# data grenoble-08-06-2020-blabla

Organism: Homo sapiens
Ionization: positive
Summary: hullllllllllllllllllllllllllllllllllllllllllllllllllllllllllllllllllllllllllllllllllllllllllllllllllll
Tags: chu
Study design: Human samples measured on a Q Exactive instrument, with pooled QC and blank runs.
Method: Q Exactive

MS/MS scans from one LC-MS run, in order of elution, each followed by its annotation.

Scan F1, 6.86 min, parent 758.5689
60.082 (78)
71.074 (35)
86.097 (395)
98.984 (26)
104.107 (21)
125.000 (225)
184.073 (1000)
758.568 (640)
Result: [M+H]+ of PC 34:2, C42H80NO8P (rule-based lipid annotation). Sum composition; the individual chains are not resolved.
Peak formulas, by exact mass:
60.082 C3H10N+
86.097 C5H12N+
125.000 C2H6O4P+
184.073 C5H15NO4P+
758.568 C42H81NO8P+ (precursor)

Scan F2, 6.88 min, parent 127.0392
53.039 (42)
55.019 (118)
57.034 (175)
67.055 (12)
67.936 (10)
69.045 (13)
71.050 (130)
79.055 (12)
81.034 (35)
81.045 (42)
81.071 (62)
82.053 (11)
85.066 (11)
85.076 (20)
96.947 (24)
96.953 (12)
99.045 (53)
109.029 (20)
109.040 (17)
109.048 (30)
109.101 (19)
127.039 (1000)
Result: Composition C6H7O3+; not identified further.
Peak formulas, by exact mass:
53.039 C4H5+
55.019 C3H3O+
57.034 C3H5O+
71.050 C4H7O+
81.034 C5H5O+
99.045 C5H7O2+
109.029 C6H5O2+
127.039 C6H7O3+ (precursor)

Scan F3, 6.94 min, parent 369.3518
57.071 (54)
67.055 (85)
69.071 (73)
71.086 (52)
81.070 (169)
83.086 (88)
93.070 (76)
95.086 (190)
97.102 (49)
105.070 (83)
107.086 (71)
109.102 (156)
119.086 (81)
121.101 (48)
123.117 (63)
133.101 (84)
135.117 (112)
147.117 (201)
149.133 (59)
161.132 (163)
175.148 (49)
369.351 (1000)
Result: Composition C27H45+; not identified further. Class: Steroids and steroid derivatives.
Candidates, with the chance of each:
Cholestan-3-One, CC(C)CCCC(C)C1CCC2C3CCC4CC(=O)CCC4(C)C3CCC12C as [M+H-H2O]+: 18%
5-beta-cholestan-3-beta,6-beta-diol, CC(C)CCCC(C)C1CCC2C3CC(O)C4CC(O)CCC4(C)C3CCC12C as [M+H-2H2O]+: 7%
5beta-cholestane-3alpha,7alpha-diol, CC(C)CCCC(C)C1CCC2C3C(O)CC4CC(O)CCC4(C)C3CCC12C as [M+H-2H2O]+: 6%
5alpha-Hydroxycholesterol, CC(C)CCCC(C)C1CCC2C3CCC4(O)CC(O)CCC4(C)C3CCC12C as [M+H-2H2O]+: 6%
CC(C)CCCC(C)C1CCC2C3CCC4CC(O)CC(O)C4(C)C3CCC12C as [M+H-2H2O]+: 5%
other: 58%
Peak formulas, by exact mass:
57.071 C4H9+
67.055 C5H7+
69.071 C5H9+
71.086 C5H11+
81.070 C6H9+
83.086 C6H11+
93.070 C7H9+
95.086 C7H11+
97.102 C7H13+
105.070 C8H9+
107.086 C8H11+
109.102 C8H13+
119.086 C9H11+
121.101 C9H13+
123.117 C9H15+
133.101 C10H13+
135.117 C10H15+
147.117 C11H15+
149.133 C11H17+
161.132 C12H17+
175.148 C13H19+
369.351 C27H45+ (precursor)

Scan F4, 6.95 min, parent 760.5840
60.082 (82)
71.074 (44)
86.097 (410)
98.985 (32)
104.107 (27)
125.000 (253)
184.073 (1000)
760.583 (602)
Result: phosphatidylcholine; PC 34:1; C42H82NO8P; [M+H]+. Sum composition; the individual chains are not resolved.
Peak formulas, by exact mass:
60.082 C3H10N+
86.097 C5H12N+
125.000 C2H6O4P+
184.073 C5H15NO4P+
760.583 C42H83NO8P+ (precursor)

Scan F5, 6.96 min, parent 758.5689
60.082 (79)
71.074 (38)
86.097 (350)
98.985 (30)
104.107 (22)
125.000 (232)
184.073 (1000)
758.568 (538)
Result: PC 34:2, C42H80NO8P, [M+H]+; phosphatidylcholine by its class-specific fragments.
Peak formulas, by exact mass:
60.082 C3H10N+
86.097 C5H12N+
125.000 C2H6O4P+
184.073 C5H15NO4P+
758.568 C42H81NO8P+ (precursor)

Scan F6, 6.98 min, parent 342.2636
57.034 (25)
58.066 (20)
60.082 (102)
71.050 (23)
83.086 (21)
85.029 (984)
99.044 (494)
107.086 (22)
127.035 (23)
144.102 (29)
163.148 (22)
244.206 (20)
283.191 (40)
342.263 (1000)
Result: [M+H]+ of CAR 12:1, C19H35NO4 (rule-based lipid annotation).
Peak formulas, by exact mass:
60.082 C3H10N+
85.029 C4H5O2+
99.044 C5H7O2+
283.191 C16H27O4+
342.263 C19H36NO4+ (precursor)

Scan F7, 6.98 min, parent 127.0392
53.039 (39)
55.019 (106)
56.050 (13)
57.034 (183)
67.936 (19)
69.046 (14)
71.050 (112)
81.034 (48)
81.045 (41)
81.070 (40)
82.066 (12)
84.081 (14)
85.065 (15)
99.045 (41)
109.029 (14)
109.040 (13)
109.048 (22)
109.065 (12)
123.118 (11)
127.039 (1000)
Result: Composition C6H7O3+; not identified further.
Peak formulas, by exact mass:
53.039 C4H5+
55.019 C3H3O+
57.034 C3H5O+
71.050 C4H7O+
81.034 C5H5O+
99.045 C5H7O2+
109.029 C6H5O2+
127.039 C6H7O3+ (precursor)

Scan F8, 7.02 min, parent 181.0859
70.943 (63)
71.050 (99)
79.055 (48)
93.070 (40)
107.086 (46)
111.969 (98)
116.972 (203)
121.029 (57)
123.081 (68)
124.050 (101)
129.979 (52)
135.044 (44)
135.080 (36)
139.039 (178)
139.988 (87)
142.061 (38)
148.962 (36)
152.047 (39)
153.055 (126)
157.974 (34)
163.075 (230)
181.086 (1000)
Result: Composition C10H13O3+; not identified further.
Candidates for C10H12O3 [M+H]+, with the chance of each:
1-(2,4-Dihydroxyphenyl)-1-butanone, CCCC(=O)c1ccc(O)cc1O: 12%
CC(C)C(=O)c1ccc(O)c(O)c1: 4%
other: 84%
Peak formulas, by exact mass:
71.050 C4H7O+
79.055 C6H7+
93.070 C7H9+
107.086 C8H11+
121.029 C7H5O2+
123.081 C8H11O+
135.044 C8H7O2+
135.080 C9H11O+
139.039 C7H7O3+
152.047 C8H8O3+•
153.055 C8H9O3+
163.075 C10H11O2+
181.086 C10H13O3+ (precursor)
